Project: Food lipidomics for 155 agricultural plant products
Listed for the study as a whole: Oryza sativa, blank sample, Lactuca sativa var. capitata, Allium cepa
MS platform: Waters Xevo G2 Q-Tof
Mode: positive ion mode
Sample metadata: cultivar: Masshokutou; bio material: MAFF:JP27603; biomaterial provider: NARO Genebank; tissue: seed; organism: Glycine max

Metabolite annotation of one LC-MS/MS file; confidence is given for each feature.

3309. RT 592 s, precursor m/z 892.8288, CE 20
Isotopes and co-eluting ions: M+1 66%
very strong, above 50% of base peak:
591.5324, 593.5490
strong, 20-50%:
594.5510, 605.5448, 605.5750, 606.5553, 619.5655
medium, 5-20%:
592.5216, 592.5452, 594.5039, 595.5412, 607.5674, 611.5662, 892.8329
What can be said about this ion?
The ion is C56H110NO6+. Class: Glycerolipids.
Peak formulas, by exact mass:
591.5324 C38H71O4+
593.5490 C38H73O4+
607.5674 C39H75O4+
619.5655 C40H75O4+
892.8329 C56H110NO6+ (precursor)

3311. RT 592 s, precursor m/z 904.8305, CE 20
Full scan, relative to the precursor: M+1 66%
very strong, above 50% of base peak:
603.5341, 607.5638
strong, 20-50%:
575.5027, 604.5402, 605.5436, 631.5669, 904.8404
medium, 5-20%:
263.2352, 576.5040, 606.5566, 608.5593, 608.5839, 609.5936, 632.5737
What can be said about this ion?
Lipid: TG 54:2 (C57H106O6, [M+NH4]+).
Peak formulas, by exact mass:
575.5027 C37H67O4+
603.5341 C39H71O4+
607.5638 C39H75O4+
608.5593 C38H74NO4+
631.5669 C41H75O4+
632.5737 C41H76O4+•
904.8404 C57H110NO6+ (precursor)

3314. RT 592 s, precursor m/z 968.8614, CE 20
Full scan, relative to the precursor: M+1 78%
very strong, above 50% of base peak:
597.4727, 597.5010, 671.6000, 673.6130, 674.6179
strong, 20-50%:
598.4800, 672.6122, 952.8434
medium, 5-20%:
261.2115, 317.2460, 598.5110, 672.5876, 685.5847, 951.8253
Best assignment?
The ion is C62H114NO6+. Class: Glycerolipids.
Peak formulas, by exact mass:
317.2460 C21H33O2+
597.4727 C38H63NO4+•
598.4800 C38H64NO4+
671.6000 C44H79O4+
672.6122 C40H82NO6+
673.6130 C44H81O4+
674.6179 C44H82O4+•
952.8434 C62H112O6+•

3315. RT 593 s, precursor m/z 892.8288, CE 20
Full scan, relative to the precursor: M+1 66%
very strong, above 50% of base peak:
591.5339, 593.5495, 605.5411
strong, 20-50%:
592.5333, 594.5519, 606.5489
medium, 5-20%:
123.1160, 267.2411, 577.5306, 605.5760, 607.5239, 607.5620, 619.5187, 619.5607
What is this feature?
The ion is C56H110NO6+. Class: Glycerolipids.
Peak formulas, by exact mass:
123.1160 C9H15+
591.5339 C38H71O4+
592.5333 C37H70NO4+
593.5495 C38H73O4+
605.5411 C38H71NO4+•
606.5489 C38H72NO4+

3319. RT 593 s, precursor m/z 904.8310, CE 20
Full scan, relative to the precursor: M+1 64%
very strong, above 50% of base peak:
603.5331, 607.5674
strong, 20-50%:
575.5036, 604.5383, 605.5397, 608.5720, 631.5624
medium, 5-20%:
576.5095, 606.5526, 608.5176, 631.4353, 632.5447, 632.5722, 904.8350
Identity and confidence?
The ion is C57H110NO6+. Class: Glycerolipids.
Peak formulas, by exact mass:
575.5036 C37H67O4+
603.5331 C39H71O4+
607.5674 C39H75O4+
631.5624 C41H75O4+
632.5722 C41H76O4+•
904.8350 C57H110NO6+ (precursor)

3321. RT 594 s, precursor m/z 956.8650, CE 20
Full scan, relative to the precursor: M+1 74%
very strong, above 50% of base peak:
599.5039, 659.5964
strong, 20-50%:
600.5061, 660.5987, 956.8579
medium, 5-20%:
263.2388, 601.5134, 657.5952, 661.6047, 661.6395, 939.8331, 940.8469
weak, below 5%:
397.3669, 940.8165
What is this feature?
triacylglycerol; TG 58:4; C61H110O6; [M+NH4]+.
Peak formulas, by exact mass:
397.3669 C25H49O3+
599.5039 C39H67O4+
659.5964 C43H79O4+
939.8331 C61H111O6+ (NH3 lost)
956.8579 C61H114NO6+ (precursor)

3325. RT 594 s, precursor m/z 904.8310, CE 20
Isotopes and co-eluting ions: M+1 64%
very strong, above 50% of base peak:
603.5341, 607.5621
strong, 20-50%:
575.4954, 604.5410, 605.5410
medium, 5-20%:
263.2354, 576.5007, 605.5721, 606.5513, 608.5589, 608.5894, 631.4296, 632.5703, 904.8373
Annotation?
The ion is C57H110NO6+. Class: Glycerolipids.
Peak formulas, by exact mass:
263.2354 C18H31O+
603.5341 C39H71O4+
604.5410 C39H72O4+•
605.5410 C38H71NO4+•
608.5589 C38H74NO4+
904.8373 C57H110NO6+ (precursor)

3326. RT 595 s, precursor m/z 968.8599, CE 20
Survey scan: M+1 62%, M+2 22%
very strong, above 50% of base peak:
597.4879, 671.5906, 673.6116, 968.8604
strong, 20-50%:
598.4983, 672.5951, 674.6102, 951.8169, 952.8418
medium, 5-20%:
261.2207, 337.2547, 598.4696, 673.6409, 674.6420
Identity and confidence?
The ion is C62H114NO6+. Class: Glycerolipids.
Peak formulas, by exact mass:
261.2207 C18H29O+
597.4879 C39H65O4+
598.4983 C39H66O4+•
672.5951 C43H78NO4+
673.6116 C44H81O4+
674.6102 C43H80NO4+
952.8418 C62H112O6+•
968.8604 C62H114NO6+ (precursor)

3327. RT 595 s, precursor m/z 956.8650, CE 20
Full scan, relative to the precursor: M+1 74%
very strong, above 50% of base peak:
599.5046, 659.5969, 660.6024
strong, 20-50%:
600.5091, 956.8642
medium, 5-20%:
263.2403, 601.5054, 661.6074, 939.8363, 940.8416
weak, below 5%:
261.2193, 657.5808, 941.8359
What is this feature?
triacylglycerol; TG 58:4; C61H110O6; [M+NH4]+.
Peak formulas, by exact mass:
599.5046 C39H67O4+
659.5969 C43H79O4+
660.6024 C43H80O4+•
939.8363 C61H111O6+ (NH3 lost)
940.8416 C61H112O6+•
956.8642 C61H114NO6+ (precursor)

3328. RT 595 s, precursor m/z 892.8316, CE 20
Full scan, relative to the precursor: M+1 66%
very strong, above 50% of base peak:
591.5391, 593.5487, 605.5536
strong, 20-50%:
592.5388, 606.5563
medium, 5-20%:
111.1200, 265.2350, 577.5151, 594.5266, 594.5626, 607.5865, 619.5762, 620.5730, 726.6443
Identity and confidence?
Level 3: TG 53:1 | C56H106O6 | [M+NH4]+.
Peak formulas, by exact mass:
593.5487 C38H73O4+
605.5536 C39H73O4+

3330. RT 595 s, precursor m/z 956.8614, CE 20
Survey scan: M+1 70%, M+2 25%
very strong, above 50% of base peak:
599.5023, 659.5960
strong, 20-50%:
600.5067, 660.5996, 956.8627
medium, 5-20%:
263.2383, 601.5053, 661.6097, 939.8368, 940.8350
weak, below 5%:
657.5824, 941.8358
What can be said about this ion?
triacylglycerol; TG 58:4; C61H110O6; [M+NH4]+. Sum composition; the individual chains are not resolved.
Peak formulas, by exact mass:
263.2383 C18H31O+
599.5023 C39H67O4+
659.5960 C43H79O4+
661.6097 C43H81O4+
939.8368 C61H111O6+ (NH3 lost)
940.8350 C60H110NO6+ (CH4 lost)
956.8627 C61H114NO6+ (precursor)

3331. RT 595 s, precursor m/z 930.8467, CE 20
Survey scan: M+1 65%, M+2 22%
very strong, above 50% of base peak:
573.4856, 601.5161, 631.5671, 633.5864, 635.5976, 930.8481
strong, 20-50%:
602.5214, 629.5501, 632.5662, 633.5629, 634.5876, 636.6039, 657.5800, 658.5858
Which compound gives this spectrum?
Level 3: TG 56:3 | C59H108O6 | [M+NH4]+.
Peak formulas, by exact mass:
573.4856 C37H65O4+
601.5161 C39H69O4+
629.5501 C41H73O4+
631.5671 C41H75O4+
635.5976 C41H79O4+
657.5800 C43H77O4+
658.5858 C43H78O4+•
930.8481 C59H112NO6+ (precursor)

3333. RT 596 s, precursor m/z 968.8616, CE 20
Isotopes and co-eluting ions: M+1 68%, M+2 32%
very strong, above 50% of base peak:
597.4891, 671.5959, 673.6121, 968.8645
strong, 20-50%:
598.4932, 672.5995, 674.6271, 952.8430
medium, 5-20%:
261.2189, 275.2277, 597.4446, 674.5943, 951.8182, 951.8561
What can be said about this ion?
The ion is C62H114NO6+. Class: Glycerolipids.
Peak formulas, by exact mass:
597.4891 C39H65O4+
671.5959 C44H79O4+
673.6121 C44H81O4+
674.6271 C40H84NO6+
951.8561 C62H113NO5+•
952.8430 C62H112O6+•
968.8645 C62H114NO6+ (precursor)

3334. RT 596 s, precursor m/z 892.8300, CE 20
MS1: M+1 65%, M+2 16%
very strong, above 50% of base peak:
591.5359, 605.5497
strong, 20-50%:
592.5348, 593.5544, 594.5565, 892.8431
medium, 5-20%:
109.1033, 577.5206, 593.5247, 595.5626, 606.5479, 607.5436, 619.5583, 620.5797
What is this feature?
Level 3: TG 53:1 | C56H106O6 | [M+NH4]+.
Peak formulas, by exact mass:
577.5206 C37H69O4+
591.5359 C38H71O4+
605.5497 C39H73O4+
606.5479 C38H72NO4+
892.8431 C56H110NO6+ (precursor)

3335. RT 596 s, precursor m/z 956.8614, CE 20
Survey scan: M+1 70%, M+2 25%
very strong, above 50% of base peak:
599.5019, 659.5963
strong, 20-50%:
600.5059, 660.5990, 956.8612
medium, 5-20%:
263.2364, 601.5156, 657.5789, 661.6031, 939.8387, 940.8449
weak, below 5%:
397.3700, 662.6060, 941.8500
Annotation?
Level 3: TG 58:4 | C61H110O6 | [M+NH4]+. Sum composition; the individual chains are not resolved.
Peak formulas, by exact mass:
263.2364 C18H31O+
599.5019 C39H67O4+
601.5156 C39H69O4+
657.5789 C43H77O4+
659.5963 C43H79O4+
939.8387 C61H111O6+ (NH3 lost)
940.8449 C61H112O6+•
956.8612 C61H114NO6+ (precursor)

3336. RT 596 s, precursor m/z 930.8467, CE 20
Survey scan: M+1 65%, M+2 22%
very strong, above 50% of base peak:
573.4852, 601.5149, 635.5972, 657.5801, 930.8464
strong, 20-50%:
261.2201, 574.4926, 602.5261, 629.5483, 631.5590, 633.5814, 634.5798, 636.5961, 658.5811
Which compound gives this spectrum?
The ion is C59H112NO6+. Class: Glycerolipids.
Peak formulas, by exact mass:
261.2201 C18H29O+
573.4852 C37H65O4+
574.4926 C37H66O4+•
602.5261 C39H70O4+•
629.5483 C41H73O4+
633.5814 C41H77O4+
634.5798 C40H76NO4+
635.5972 C41H79O4+
636.5961 C40H78NO4+
657.5801 C43H77O4+
930.8464 C59H112NO6+ (precursor)

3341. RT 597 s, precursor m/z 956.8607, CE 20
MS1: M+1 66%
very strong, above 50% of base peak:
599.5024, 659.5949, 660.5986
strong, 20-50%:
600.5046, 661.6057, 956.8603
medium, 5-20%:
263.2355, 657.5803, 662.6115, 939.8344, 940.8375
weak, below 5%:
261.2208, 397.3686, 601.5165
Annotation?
[M+NH4]+ of TG 58:4, C61H110O6 (rule-based lipid annotation).
Peak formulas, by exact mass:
263.2355 C18H31O+
397.3686 C25H49O3+
599.5024 C39H67O4+
657.5803 C43H77O4+
659.5949 C43H79O4+
939.8344 C61H111O6+ (NH3 lost)
940.8375 C60H110NO6+ (CH4 lost)
956.8603 C61H114NO6+ (precursor)

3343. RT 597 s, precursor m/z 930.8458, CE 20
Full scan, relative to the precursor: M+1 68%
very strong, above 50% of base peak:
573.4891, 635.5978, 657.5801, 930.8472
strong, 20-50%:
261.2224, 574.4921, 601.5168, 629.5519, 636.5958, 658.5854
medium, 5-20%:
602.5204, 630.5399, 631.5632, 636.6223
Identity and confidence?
The ion is C59H112NO6+. Class: Glycerolipids.
Peak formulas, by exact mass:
261.2224 C18H29O+
573.4891 C37H65O4+
601.5168 C39H69O4+
629.5519 C41H73O4+
631.5632 C41H75O4+
635.5978 C41H79O4+
636.5958 C40H78NO4+
636.6223 C45H80O+•
657.5801 C43H77O4+
930.8472 C59H112NO6+ (precursor)

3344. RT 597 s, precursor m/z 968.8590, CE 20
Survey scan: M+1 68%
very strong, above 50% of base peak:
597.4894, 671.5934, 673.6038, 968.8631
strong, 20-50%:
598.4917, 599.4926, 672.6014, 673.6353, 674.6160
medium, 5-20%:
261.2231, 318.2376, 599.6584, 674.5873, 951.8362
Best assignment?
The ion is C62H114NO6+. Class: Glycerolipids.
Peak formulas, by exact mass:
597.4894 C39H65O4+
671.5934 C44H79O4+
672.6014 C44H80O4+•
673.6038 C43H79NO4+•
673.6353 C41H85O6+
674.5873 C43H78O5+•
951.8362 C62H111O6+ (NH3 lost)
968.8631 C62H114NO6+ (precursor)

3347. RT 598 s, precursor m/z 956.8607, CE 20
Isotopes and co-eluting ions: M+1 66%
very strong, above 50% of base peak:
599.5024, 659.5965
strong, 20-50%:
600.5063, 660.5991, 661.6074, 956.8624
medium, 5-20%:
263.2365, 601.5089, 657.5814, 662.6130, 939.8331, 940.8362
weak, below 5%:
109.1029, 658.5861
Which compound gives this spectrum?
Level 3: TG 58:4 | C61H110O6 | [M+NH4]+.
Peak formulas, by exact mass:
263.2365 C18H31O+
599.5024 C39H67O4+
657.5814 C43H77O4+
659.5965 C43H79O4+
939.8331 C61H111O6+ (NH3 lost)
940.8362 C60H110NO6+ (CH4 lost)
956.8624 C61H114NO6+ (precursor)

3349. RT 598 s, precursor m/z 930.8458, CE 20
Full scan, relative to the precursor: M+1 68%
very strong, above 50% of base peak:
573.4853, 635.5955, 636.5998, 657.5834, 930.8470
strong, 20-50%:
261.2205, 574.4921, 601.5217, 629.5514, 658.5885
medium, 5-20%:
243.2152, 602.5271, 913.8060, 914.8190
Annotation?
[M+NH4]+ of TG 56:3, C59H108O6 (rule-based lipid annotation).
Peak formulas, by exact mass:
261.2205 C18H29O+
573.4853 C37H65O4+
601.5217 C39H69O4+
629.5514 C41H73O4+
635.5955 C41H79O4+
657.5834 C43H77O4+
658.5885 C43H78O4+•
914.8190 C58H108NO6+ (CH4 lost)
930.8470 C59H112NO6+ (precursor)

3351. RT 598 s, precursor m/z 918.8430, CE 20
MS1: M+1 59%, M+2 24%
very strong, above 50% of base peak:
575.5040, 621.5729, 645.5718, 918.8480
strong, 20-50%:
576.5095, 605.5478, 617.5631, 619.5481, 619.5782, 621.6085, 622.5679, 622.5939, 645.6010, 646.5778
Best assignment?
The ion is C58H112NO6+. Class: Glycerolipids.
Peak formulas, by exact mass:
575.5040 C37H67O4+
605.5478 C39H73O4+
645.5718 C41H75NO4+•
645.6010 C39H81O6+
646.5778 C41H76NO4+
918.8480 C58H112NO6+ (precursor)

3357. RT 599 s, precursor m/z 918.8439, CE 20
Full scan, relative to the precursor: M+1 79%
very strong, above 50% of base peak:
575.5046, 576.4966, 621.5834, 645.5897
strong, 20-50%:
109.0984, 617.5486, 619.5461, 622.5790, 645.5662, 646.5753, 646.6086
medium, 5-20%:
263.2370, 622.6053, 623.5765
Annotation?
The ion is C58H112NO6+. Class: Glycerolipids.
Peak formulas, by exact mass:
263.2370 C18H31O+
575.5046 C37H67O4+
576.4966 C36H66NO4+
617.5486 C40H73O4+
621.5834 C40H77O4+
622.5790 C39H76NO4+
645.5662 C41H75NO4+•
646.5753 C41H76NO4+

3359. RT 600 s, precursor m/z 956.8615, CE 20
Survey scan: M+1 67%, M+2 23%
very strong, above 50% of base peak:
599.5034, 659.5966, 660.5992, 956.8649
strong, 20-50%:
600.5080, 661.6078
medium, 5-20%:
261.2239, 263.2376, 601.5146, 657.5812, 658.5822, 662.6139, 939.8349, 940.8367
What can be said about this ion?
Level 3: TG 58:4 | C61H110O6 | [M+NH4]+.
Peak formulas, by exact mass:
263.2376 C18H31O+
599.5034 C39H67O4+
657.5812 C43H77O4+
659.5966 C43H79O4+
939.8349 C61H111O6+ (NH3 lost)
940.8367 C60H110NO6+ (CH4 lost)
956.8649 C61H114NO6+ (precursor)

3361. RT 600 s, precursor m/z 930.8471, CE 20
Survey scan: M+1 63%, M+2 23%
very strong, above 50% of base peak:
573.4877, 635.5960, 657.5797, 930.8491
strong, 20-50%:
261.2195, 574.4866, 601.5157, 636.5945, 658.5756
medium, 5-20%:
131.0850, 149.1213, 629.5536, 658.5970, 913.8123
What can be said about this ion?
The ion is C59H112NO6+. Class: Glycerolipids.
Peak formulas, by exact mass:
131.0850 C10H11+
573.4877 C37H65O4+
601.5157 C39H69O4+
629.5536 C41H73O4+
635.5960 C41H79O4+
636.5945 C40H78NO4+
657.5797 C43H77O4+
658.5756 C42H76NO4+
658.5970 C39H80NO6+
930.8491 C59H112NO6+ (precursor)

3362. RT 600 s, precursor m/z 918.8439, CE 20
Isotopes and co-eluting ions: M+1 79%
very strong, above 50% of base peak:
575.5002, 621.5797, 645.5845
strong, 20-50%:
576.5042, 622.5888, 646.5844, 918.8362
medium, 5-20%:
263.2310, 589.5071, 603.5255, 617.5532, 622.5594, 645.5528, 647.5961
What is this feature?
Level 3: TG 55:2 | C58H108O6 | [M+NH4]+.
Peak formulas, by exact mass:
575.5002 C37H67O4+
589.5071 C37H67NO4+•
603.5255 C38H69NO4+•
617.5532 C40H73O4+
621.5797 C40H77O4+
645.5845 C42H77O4+
647.5961 C42H79O4+

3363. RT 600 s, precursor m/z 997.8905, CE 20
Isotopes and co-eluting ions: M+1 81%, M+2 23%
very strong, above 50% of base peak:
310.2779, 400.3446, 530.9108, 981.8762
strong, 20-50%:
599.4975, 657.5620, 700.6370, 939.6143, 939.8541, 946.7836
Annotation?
The ion is C63H117N2O6+. This ion alone may not settle the call.
Peak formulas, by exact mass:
599.4975 C34H67N2O6+
700.6370 C46H84O4+•
939.8541 C60H111N2O5+ (C3H6O lost)
981.8762 C63H115NO6+•

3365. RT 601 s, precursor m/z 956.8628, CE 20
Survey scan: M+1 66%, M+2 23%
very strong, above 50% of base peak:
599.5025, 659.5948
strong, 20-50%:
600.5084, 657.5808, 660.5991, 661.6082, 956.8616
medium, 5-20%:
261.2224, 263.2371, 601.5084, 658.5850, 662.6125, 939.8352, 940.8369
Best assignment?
Level 3: TG 58:4 | C61H110O6 | [M+NH4]+.
Peak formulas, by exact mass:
261.2224 C18H29O+
263.2371 C18H31O+
599.5025 C39H67O4+
657.5808 C43H77O4+
659.5948 C43H79O4+
939.8352 C61H111O6+ (NH3 lost)
940.8369 C60H110NO6+ (CH4 lost)
956.8616 C61H114NO6+ (precursor)

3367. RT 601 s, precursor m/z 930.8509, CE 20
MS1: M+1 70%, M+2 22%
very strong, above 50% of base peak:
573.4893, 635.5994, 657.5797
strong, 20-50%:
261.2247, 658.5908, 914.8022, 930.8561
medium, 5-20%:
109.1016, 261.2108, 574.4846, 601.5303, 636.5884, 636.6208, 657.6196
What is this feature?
Level 3: TG 56:3 | C59H108O6 | [M+NH4]+.
Peak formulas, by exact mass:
109.1016 C8H13+
573.4893 C37H65O4+
574.4846 C36H64NO4+
635.5994 C41H79O4+
636.6208 C45H80O+•
657.5797 C43H77O4+
657.6196 C44H81O3+
658.5908 C43H78O4+•
930.8561 C59H112NO6+ (precursor)

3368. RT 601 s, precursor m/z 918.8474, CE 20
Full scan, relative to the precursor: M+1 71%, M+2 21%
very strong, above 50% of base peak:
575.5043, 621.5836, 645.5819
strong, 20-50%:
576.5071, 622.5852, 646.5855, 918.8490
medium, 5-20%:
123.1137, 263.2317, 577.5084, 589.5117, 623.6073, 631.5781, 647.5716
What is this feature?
Level 3: TG 55:2 | C58H108O6 | [M+NH4]+.
Peak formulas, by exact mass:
575.5043 C37H67O4+
621.5836 C40H77O4+
645.5819 C42H77O4+
918.8490 C58H112NO6+ (precursor)

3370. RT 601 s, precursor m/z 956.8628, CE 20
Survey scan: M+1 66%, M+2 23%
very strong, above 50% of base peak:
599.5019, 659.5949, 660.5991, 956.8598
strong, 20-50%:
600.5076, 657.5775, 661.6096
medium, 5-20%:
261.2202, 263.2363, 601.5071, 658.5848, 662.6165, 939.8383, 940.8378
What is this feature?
Lipid: TG 58:4 (C61H110O6, [M+NH4]+). Only the total of carbons and double bonds is known.
Peak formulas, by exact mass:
261.2202 C18H29O+
263.2363 C18H31O+
599.5019 C39H67O4+
659.5949 C43H79O4+
661.6096 C43H81O4+
939.8383 C61H111O6+ (NH3 lost)
940.8378 C60H110NO6+ (CH4 lost)
956.8598 C61H114NO6+ (precursor)

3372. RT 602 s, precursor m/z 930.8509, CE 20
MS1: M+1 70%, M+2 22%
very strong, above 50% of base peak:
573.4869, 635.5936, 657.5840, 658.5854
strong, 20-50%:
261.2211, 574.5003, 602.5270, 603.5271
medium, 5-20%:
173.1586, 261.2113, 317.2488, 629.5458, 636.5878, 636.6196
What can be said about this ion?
triacylglycerol; TG 56:3; C59H108O6; [M+NH4]+.
Peak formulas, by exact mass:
261.2211 C18H29O+
317.2488 C21H33O2+
573.4869 C37H65O4+
602.5270 C39H70O4+•
635.5936 C41H79O4+
636.6196 C45H80O+•
657.5840 C43H77O4+

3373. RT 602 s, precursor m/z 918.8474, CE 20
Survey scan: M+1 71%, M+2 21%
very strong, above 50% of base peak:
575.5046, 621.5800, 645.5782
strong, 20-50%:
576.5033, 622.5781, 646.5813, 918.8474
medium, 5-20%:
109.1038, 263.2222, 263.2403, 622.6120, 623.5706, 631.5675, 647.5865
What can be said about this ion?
The ion is C58H112NO6+. Class: Glycerolipids.
Peak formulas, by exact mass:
263.2222 C14H31O4+
575.5046 C37H67O4+
621.5800 C40H77O4+
622.5781 C39H76NO4+
622.6120 C40H80NO3+
631.5675 C41H75O4+
645.5782 C42H77O4+
918.8474 C58H112NO6+ (precursor)
